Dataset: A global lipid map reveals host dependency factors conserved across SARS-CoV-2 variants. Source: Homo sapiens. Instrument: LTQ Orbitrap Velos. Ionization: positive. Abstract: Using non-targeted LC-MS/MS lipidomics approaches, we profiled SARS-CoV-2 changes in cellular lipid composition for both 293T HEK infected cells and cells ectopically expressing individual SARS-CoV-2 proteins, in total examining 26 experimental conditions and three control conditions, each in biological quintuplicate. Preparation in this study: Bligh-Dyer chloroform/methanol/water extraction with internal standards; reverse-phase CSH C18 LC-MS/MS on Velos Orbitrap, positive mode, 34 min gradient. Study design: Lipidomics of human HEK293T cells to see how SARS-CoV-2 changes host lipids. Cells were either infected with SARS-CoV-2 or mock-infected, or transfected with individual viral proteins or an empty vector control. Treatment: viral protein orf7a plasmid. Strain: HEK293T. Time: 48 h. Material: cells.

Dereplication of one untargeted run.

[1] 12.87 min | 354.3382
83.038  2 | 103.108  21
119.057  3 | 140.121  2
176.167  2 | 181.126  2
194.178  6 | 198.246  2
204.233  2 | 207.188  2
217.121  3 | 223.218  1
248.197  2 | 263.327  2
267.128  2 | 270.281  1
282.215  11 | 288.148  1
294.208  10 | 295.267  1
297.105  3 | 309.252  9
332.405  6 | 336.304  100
The ion is C22H44NO2+.

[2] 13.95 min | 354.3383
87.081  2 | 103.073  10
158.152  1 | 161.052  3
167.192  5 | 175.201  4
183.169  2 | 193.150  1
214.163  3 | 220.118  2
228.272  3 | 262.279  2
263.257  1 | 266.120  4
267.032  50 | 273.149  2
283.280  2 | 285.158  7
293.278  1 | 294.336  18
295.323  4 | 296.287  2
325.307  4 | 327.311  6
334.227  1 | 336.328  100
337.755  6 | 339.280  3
The ion is C22H44NO2+.
Peak formulas, by exact mass: 336.328 C22H42NO+ (H2O lost)

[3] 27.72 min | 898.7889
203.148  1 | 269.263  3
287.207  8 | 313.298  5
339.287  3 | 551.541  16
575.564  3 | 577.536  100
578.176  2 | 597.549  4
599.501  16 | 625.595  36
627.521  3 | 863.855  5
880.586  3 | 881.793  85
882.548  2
Likely formula C57H100O6 ([M+NH4]+, ion C57H104NO6+). Class: Glycerolipids.
Peak formulas, by exact mass: 625.595 C43H77O2+; 577.536 C41H69O+; 551.541 C36H71O3+

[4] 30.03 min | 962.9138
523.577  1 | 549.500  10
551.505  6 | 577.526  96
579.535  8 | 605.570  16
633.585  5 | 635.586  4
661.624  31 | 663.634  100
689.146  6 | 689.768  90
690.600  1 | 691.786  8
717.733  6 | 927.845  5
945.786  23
[M+NH4]+ of TG 58:1, C61H116O6 (rule-based lipid annotation).
Peak formulas, by exact mass: 663.634 C43H83O4+; 633.585 C41H77O4+; 579.535 C37H71O4+; 551.505 C35H67O4+
